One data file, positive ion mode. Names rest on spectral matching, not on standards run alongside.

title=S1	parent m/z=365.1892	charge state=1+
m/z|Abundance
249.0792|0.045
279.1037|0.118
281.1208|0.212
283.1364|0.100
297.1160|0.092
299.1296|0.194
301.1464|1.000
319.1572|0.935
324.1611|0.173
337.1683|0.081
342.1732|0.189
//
Not annotated. RT 7.5 min.

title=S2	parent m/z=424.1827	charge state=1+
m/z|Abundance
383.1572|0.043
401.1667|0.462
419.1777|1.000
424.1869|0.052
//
Not annotated. RT 6.4 min.

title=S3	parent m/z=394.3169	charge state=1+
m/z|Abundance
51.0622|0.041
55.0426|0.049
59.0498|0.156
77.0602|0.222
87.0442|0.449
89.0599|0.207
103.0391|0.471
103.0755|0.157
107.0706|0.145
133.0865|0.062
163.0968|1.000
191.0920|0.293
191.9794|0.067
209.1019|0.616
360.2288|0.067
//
Ion C20H44NO6+, likely [M+NH4]+ of C20H40O6; structure open. Confidence 0.96. RT 7.0 min.
Peak assignments: 209.1019 C8H17O6+; 191.0920 C8H15O5+; 163.0968 C7H15O4+; 133.0865 C6H13O3+; 107.0706 C4H11O3+; 103.0755 C5H11O2+; 103.0391 C4H7O3+; 89.0599 C4H9O2+; 87.0442 C4H7O2+; 77.0602 C3H9O2+; 59.0498 C3H7O+
Ranked candidates for C20H40O6 [M+NH4]+: CCCCCCCCCCCCOC(=O)COCCOCCOCCO (in silico) (0.10); 2-[2-[2-(2-dodecoxyethoxy)ethoxy]ethoxy]acetic acid, CCCCCCCCCCCCOCCOCCOCCOCC(=O)O (0.04); not listed (0.86)

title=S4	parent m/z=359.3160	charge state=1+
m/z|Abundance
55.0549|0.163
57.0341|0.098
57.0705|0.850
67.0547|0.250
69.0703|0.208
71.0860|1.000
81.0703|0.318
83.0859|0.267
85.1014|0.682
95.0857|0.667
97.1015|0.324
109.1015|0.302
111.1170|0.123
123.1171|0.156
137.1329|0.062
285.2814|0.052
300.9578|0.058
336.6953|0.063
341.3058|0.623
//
C21H42O4, seen as [M+H]+: MG 18:0. Compound class: monoacylglycerol. RT 8.4 min.
Peak assignments: 341.3058 C21H41O3+; 137.1329 C10H17+; 123.1171 C9H15+; 111.1170 C8H15+; 109.1015 C8H13+; 97.1015 C7H13+; 95.0857 C7H11+; 85.1014 C6H13+; 83.0859 C6H11+; 81.0703 C6H9+; 71.0860 C5H11+; 69.0703 C5H9+; 67.0547 C5H7+; 57.0705 C4H9+; 57.0341 C3H5O+; 55.0549 C4H7+

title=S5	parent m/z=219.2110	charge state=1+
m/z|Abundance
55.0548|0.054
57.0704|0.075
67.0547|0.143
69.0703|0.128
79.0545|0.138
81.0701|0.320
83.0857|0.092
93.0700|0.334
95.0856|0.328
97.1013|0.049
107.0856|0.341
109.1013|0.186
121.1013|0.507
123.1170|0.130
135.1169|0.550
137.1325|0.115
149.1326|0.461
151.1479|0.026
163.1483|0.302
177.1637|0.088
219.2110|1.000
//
Composition C16H27+; not identified further. Confidence 1.00. RT 6.6 min.
Peak assignments: 219.2110 precursor; 177.1637 C13H21+; 163.1483 C12H19+; 151.1479 C11H19+; 149.1326 C11H17+; 137.1325 C10H17+; 135.1169 C10H15+; 123.1170 C9H15+; 121.1013 C9H13+; 109.1013 C8H13+; 107.0856 C8H11+; 97.1013 C7H13+; 95.0856 C7H11+; 93.0700 C7H9+; 83.0857 C6H11+; 81.0701 C6H9+; 79.0545 C6H7+; 69.0703 C5H9+; 67.0547 C5H7+; 57.0704 C4H9+; 55.0548 C4H7+

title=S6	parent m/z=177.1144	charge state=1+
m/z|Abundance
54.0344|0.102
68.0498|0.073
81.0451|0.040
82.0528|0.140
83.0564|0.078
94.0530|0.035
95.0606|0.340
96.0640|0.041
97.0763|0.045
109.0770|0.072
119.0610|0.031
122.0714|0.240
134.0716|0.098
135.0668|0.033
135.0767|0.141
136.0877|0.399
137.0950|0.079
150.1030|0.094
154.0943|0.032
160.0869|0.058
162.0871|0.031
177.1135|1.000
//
Composition C9H13N4+; not identified further. Confidence 1.00. RT 11.5 min.
Peak assignments: 177.1135 precursor; 160.0869 C9H10N3+; 150.1030 C8H12N3+; 137.0950 C7H11N3+•; 136.0877 C7H10N3+; 135.0668 C6H7N4+; 134.0716 C7H8N3+; 122.0714 C6H8N3+; 119.0610 C7H7N2+; 109.0770 C6H9N2+; 97.0763 C5H9N2+; 95.0606 C5H7N2+; 81.0451 C4H5N2+; 68.0498 C4H6N+; 54.0344 C3H4N+

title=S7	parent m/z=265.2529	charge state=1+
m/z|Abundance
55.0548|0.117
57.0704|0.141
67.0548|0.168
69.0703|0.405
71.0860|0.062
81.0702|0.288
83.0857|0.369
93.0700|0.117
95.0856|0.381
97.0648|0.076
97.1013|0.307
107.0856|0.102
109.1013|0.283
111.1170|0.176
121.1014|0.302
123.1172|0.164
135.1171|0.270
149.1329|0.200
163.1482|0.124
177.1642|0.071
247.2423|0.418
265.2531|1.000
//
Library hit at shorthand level: FA 18:1 | C18H34O2 | [M+H-H2O]+. RT 8.3 min.
Peak assignments: 265.2531 precursor; 247.2423 C18H31+; 177.1642 C13H21+; 163.1482 C12H19+; 149.1329 C11H17+; 135.1171 C10H15+; 123.1172 C9H15+; 121.1014 C9H13+; 111.1170 C8H15+; 109.1013 C8H13+; 107.0856 C8H11+; 97.1013 C7H13+; 97.0648 C6H9O+; 95.0856 C7H11+; 93.0700 C7H9+; 83.0857 C6H11+; 81.0702 C6H9+; 71.0860 C5H11+; 69.0703 C5H9+; 67.0548 C5H7+; 57.0704 C4H9+; 55.0548 C4H7+

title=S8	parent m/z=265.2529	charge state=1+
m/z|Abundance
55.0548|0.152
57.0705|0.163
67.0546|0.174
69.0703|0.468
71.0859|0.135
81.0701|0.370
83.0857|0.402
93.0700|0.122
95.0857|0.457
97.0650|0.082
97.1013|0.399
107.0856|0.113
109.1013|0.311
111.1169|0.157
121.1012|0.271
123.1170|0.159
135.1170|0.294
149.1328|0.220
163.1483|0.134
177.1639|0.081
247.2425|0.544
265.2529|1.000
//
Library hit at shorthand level: FA 18:1 | C18H34O2 | [M+H-H2O]+. Double-bond position and branching are not determined. Class: fatty acid. RT 6.8 min.
Peak assignments: 265.2529 precursor; 247.2425 C18H31+; 177.1639 C13H21+; 163.1483 C12H19+; 149.1328 C11H17+; 135.1170 C10H15+; 123.1170 C9H15+; 121.1012 C9H13+; 111.1169 C8H15+; 109.1013 C8H13+; 107.0856 C8H11+; 97.1013 C7H13+; 97.0650 C6H9O+; 95.0857 C7H11+; 93.0700 C7H9+; 83.0857 C6H11+; 81.0701 C6H9+; 71.0859 C5H11+; 69.0703 C5H9+; 67.0546 C5H7+; 57.0705 C4H9+; 55.0548 C4H7+

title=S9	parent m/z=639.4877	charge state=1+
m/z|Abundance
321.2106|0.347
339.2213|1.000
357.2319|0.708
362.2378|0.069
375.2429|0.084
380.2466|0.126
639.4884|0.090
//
Unassigned. RT 6.9 min.

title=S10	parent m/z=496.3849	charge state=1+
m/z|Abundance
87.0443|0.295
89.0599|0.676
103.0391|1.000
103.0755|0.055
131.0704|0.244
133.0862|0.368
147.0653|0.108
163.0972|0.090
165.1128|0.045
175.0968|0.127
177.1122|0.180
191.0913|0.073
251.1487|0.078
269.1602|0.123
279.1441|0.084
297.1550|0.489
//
Ion C25H54NO8+, likely [M+NH4]+ of C25H50O8; structure open. Class: Carboxylic acids and derivatives. Confidence 0.92. RT 7.3 min.
Peak assignments: 297.1550 C12H25O8+; 269.1602 C11H25O7+; 251.1487 C11H23O6+; 191.0913 C8H15O5+; 177.1122 C8H17O4+; 175.0968 C8H15O4+; 165.1128 C7H17O4+; 163.0972 C7H15O4+; 147.0653 C6H11O4+; 133.0862 C6H13O3+; 131.0704 C6H11O3+; 103.0755 C5H11O2+; 103.0391 C4H7O3+; 89.0599 C4H9O2+; 87.0443 C4H7O2+

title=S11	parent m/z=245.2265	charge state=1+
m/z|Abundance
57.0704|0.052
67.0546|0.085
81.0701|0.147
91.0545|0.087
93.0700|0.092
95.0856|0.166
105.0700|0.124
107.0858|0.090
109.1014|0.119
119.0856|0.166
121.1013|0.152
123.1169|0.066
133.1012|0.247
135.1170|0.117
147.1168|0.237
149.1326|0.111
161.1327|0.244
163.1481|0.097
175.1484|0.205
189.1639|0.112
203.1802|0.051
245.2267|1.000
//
Composition C18H29+; not identified further. Confidence 1.00. RT 6.5 min.
Peak assignments: 245.2267 precursor; 203.1802 C15H23+; 189.1639 C14H21+; 175.1484 C13H19+; 163.1481 C12H19+; 161.1327 C12H17+; 149.1326 C11H17+; 147.1168 C11H15+; 135.1170 C10H15+; 133.1012 C10H13+; 123.1169 C9H15+; 121.1013 C9H13+; 119.0856 C9H11+; 109.1014 C8H13+; 107.0858 C8H11+; 105.0700 C8H9+; 95.0856 C7H11+; 93.0700 C7H9+; 91.0545 C7H7+; 81.0701 C6H9+; 67.0546 C5H7+; 57.0704 C4H9+

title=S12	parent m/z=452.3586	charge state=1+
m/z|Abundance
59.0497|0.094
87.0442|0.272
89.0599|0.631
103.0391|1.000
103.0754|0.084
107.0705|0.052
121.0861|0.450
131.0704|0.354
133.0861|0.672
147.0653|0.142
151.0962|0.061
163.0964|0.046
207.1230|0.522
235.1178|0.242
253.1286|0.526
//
Ion C23H50NO7+, likely [M+NH4]+ of C23H46O7; structure open. Class: Carboxylic acids and derivatives. Confidence 0.94. RT 7.3 min.
Peak assignments: 253.1286 C10H21O7+; 235.1178 C10H19O6+; 207.1230 C9H19O5+; 163.0964 C7H15O4+; 151.0962 C6H15O4+; 147.0653 C6H11O4+; 133.0861 C6H13O3+; 131.0704 C6H11O3+; 121.0861 C5H13O3+; 107.0705 C4H11O3+; 103.0754 C5H11O2+; 103.0391 C4H7O3+; 89.0599 C4H9O2+; 87.0442 C4H7O2+; 59.0497 C3H7O+

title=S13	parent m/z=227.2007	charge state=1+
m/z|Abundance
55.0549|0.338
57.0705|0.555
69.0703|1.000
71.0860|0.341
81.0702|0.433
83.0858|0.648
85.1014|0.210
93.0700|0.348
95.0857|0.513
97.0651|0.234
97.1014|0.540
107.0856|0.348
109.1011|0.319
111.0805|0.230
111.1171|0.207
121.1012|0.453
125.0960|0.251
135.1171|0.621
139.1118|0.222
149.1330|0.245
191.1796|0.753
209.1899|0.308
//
Composition C14H27O2+; not identified further. Confidence 1.00. RT 6.9 min.
Peak assignments: 209.1899 C14H25O+; 191.1796 C14H23+; 149.1330 C11H17+; 139.1118 C9H15O+; 125.0960 C8H13O+; 121.1012 C9H13+; 111.1171 C8H15+; 111.0805 C7H11O+; 109.1011 C8H13+; 107.0856 C8H11+; 97.1014 C7H13+; 97.0651 C6H9O+; 95.0857 C7H11+; 93.0700 C7H9+; 85.1014 C6H13+; 83.0858 C6H11+; 81.0702 C6H9+; 71.0860 C5H11+; 69.0703 C5H9+; 57.0705 C4H9+; 55.0549 C4H7+

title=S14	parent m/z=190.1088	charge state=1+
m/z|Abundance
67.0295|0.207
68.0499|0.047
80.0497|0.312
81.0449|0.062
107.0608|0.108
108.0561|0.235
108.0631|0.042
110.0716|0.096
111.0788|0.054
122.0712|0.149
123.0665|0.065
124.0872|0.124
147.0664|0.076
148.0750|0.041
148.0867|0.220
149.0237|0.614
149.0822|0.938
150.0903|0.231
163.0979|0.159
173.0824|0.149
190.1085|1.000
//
Composition C9H12N5+; not identified further. Confidence 0.93. RT 9.5 min.
Peak assignments: 190.1085 precursor; 173.0824 C9H9N4+; 163.0979 C8H11N4+; 150.0903 C7H10N4+•; 149.0822 C7H9N4+; 148.0867 C8H10N3+; 147.0664 C7H7N4+; 124.0872 C6H10N3+; 123.0665 C5H7N4+; 122.0712 C6H8N3+; 110.0716 C5H8N3+; 108.0561 C5H6N3+; 107.0608 C6H7N2+; 81.0449 C4H5N2+; 80.0497 C5H6N+; 68.0499 C4H6N+; 67.0295 C3H3N2+

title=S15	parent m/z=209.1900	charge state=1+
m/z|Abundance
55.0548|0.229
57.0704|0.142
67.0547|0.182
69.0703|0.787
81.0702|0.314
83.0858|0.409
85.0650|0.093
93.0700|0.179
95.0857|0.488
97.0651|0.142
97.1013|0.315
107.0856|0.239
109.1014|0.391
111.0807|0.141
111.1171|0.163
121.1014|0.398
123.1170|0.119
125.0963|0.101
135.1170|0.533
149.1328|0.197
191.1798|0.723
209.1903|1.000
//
Composition C14H25O+; not identified further. Class: Fatty Acyls. Confidence 1.00. RT 6.9 min.
Peak assignments: 209.1903 precursor; 191.1798 C14H23+; 149.1328 C11H17+; 135.1170 C10H15+; 125.0963 C8H13O+; 123.1170 C9H15+; 121.1014 C9H13+; 111.1171 C8H15+; 111.0807 C7H11O+; 109.1014 C8H13+; 107.0856 C8H11+; 97.1013 C7H13+; 97.0651 C6H9O+; 95.0857 C7H11+; 93.0700 C7H9+; 85.0650 C5H9O+; 83.0858 C6H11+; 81.0702 C6H9+; 69.0703 C5H9+; 67.0547 C5H7+; 57.0704 C4H9+; 55.0548 C4H7+

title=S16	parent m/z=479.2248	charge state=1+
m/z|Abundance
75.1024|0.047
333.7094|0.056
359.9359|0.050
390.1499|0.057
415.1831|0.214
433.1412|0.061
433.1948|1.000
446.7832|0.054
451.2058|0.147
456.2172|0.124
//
No confident match or formula. RT 6.8 min.

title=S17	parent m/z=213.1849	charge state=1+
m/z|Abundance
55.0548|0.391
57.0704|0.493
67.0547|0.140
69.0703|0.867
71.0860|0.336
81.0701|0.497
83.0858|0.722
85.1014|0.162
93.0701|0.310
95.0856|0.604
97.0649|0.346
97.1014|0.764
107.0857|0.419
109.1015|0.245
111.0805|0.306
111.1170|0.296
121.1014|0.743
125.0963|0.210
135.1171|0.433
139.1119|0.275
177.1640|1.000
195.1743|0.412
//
Composition C13H25O2+; not identified further. Confidence 1.00. RT 6.9 min.
Peak assignments: 195.1743 C13H23O+; 177.1640 C13H21+; 139.1119 C9H15O+; 135.1171 C10H15+; 125.0963 C8H13O+; 111.1170 C8H15+; 111.0805 C7H11O+; 109.1015 C8H13+; 107.0857 C8H11+; 97.1014 C7H13+; 97.0649 C6H9O+; 95.0856 C7H11+; 93.0701 C7H9+; 85.1014 C6H13+; 83.0858 C6H11+; 81.0701 C6H9+; 71.0860 C5H11+; 69.0703 C5H9+; 67.0547 C5H7+; 57.0704 C4H9+; 55.0548 C4H7+
Ranked candidates: 13-Hydroxytridecanoic acid, O=C(O)CCCCCCCCCCCCO as [M+H-H2O]+ (0.04); delta-Tridecalactone, CCCCCCCCC1CCCC(=O)O1 as [M+H]+ (0.04); 8-hydroxytridecanoic acid, CCCCCC(O)CCCCCCC(=O)O as [M+H-H2O]+ (0.03); not listed (0.89)

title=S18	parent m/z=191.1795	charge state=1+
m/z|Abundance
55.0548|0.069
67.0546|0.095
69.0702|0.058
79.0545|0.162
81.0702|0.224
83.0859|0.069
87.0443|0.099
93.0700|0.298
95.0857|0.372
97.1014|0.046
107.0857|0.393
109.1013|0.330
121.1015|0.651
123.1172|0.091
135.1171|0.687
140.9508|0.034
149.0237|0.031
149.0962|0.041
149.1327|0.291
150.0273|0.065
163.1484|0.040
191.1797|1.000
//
Composition C14H23+; not identified further. Confidence 1.00. RT 7.0 min.
Peak assignments: 191.1797 precursor; 163.1484 C12H19+; 149.1327 C11H17+; 135.1171 C10H15+; 123.1172 C9H15+; 121.1015 C9H13+; 109.1013 C8H13+; 107.0857 C8H11+; 97.1014 C7H13+; 95.0857 C7H11+; 93.0700 C7H9+; 83.0859 C6H11+; 81.0702 C6H9+; 79.0545 C6H7+; 69.0702 C5H9+; 67.0546 C5H7+; 55.0548 C4H7+

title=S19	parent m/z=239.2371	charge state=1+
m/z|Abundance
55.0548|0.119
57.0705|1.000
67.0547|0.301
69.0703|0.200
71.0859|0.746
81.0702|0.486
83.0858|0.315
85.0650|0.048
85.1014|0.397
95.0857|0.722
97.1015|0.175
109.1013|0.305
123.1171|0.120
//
Composition C16H31O+; not identified further. Class: Fatty Acyls. Confidence 1.00. RT 7.7 min.
Peak assignments: 123.1171 C9H15+; 109.1013 C8H13+; 97.1015 C7H13+; 95.0857 C7H11+; 85.1014 C6H13+; 85.0650 C5H9O+; 83.0858 C6H11+; 81.0702 C6H9+; 71.0859 C5H11+; 69.0703 C5H9+; 67.0547 C5H7+; 57.0705 C4H9+; 55.0548 C4H7+

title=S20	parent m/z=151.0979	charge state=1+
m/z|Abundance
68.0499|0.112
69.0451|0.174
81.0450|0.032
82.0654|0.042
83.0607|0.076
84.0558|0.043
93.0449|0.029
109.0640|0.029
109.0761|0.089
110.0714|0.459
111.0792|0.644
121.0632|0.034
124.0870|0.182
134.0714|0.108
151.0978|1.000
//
Composition C7H11N4+; not identified further. Confidence 0.99. RT 9.5 min.
Peak assignments: 151.0978 precursor; 134.0714 C7H8N3+; 124.0870 C6H10N3+; 110.0714 C5H8N3+; 109.0761 C6H9N2+; 93.0449 C5H5N2+; 84.0558 C3H6N3+; 83.0607 C4H7N2+; 82.0654 C5H8N+; 81.0450 C4H5N2+; 69.0451 C3H5N2+; 68.0499 C4H6N+

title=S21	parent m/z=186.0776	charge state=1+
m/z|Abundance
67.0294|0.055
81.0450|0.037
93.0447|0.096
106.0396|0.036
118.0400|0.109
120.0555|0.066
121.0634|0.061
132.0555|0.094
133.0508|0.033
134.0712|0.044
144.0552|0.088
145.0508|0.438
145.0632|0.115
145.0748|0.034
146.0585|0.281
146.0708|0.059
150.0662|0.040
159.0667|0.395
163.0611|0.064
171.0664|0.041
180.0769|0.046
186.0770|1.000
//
Composition C9H8N5+; not identified further. Confidence 0.96. RT 11.4 min.
Peak assignments: 186.0770 precursor; 159.0667 C8H7N4+; 146.0708 C8H8N3+; 146.0585 C7H6N4+•; 145.0632 C8H7N3+•; 145.0508 C7H5N4+; 144.0552 C8H6N3+; 133.0508 C6H5N4+; 132.0555 C7H6N3+; 120.0555 C6H6N3+; 118.0400 C6H4N3+; 106.0396 C5H4N3+; 93.0447 C5H5N2+; 81.0450 C4H5N2+; 67.0294 C3H3N2+

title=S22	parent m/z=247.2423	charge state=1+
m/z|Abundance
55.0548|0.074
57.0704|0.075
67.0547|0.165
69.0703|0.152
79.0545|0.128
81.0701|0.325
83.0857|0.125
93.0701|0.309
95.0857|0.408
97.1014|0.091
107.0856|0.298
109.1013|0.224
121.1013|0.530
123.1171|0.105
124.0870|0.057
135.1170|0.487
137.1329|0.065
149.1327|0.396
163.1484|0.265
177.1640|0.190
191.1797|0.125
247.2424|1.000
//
Composition C18H31+; not identified further. Confidence 1.00. RT 6.9 min.
Peak assignments: 247.2424 precursor; 191.1797 C14H23+; 177.1640 C13H21+; 163.1484 C12H19+; 149.1327 C11H17+; 137.1329 C10H17+; 135.1170 C10H15+; 123.1171 C9H15+; 121.1013 C9H13+; 109.1013 C8H13+; 107.0856 C8H11+; 97.1014 C7H13+; 95.0857 C7H11+; 93.0701 C7H9+; 83.0857 C6H11+; 81.0701 C6H9+; 79.0545 C6H7+; 69.0703 C5H9+; 67.0547 C5H7+; 57.0704 C4H9+; 55.0548 C4H7+

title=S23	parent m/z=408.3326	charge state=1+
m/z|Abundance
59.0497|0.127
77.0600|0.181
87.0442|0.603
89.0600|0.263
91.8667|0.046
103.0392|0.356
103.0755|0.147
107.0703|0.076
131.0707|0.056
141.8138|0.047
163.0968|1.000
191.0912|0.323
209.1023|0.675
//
Ion C21H46NO6+, likely [M+NH4]+ of C21H42O6; structure open. Confidence 0.93. RT 7.3 min.
Peak assignments: 209.1023 C8H17O6+; 191.0912 C8H15O5+; 163.0968 C7H15O4+; 131.0707 C6H11O3+; 107.0703 C4H11O3+; 103.0755 C5H11O2+; 103.0392 C4H7O3+; 87.0442 C4H7O2+; 77.0600 C3H9O2+; 59.0497 C3H7O+
Ranked candidates for C21H42O6 [M+NH4]+: 2-[2-[2-(2-tridecoxyethoxy)ethoxy]ethoxy]acetic acid, CCCCCCCCCCCCCOCCOCCOCCOCC(=O)O (0.30); not listed (0.70)

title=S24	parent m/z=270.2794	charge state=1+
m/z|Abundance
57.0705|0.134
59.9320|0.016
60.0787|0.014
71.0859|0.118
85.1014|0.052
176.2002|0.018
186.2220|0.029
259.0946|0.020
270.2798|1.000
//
Ion C17H36NO+, likely [M+H]+ of C17H35NO; structure open. Confidence 0.96. RT 8.2 min.
Peak assignments: 270.2798 precursor; 186.2220 C12H28N+; 85.1014 C6H13+; 71.0859 C5H11+; 57.0705 C4H9+
Ranked candidates for C17H35NO [M+H]+: N-hexadecylformamide, CCCCCCCCCCCCCCCCNC=O (0.06); Capsi-amide, CC(=O)NCCCCCCCCCCCCC(C)C (0.06); not listed (0.88)

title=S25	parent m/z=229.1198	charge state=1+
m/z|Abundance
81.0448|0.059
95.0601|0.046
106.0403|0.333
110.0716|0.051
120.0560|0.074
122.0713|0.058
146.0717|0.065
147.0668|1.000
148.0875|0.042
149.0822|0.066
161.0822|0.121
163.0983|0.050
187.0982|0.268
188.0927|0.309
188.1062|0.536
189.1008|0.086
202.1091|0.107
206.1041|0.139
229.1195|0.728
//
Composition C11H13N6+; not identified further. Another ion of the same compound would help confirm this. Confidence 0.96. RT 11.1 min.
Peak assignments: 229.1195 precursor; 202.1091 C10H12N5+; 188.1062 C10H12N4+•; 188.0927 C9H10N5+; 187.0982 C10H11N4+; 163.0983 C8H11N4+; 161.0822 C8H9N4+; 149.0822 C7H9N4+; 148.0875 C8H10N3+; 147.0668 C7H7N4+; 146.0717 C8H8N3+; 122.0713 C6H8N3+; 120.0560 C6H6N3+; 110.0716 C5H8N3+; 106.0403 C5H4N3+; 95.0601 C5H7N2+; 81.0448 C4H5N2+

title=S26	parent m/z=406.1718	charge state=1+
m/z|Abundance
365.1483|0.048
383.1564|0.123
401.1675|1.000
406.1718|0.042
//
Not annotated. RT 6.6 min.

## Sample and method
Acquired on: Q Exactive
Treatment: iron added
Run type: medium control
Data set: Cheese culture extracts 20190516
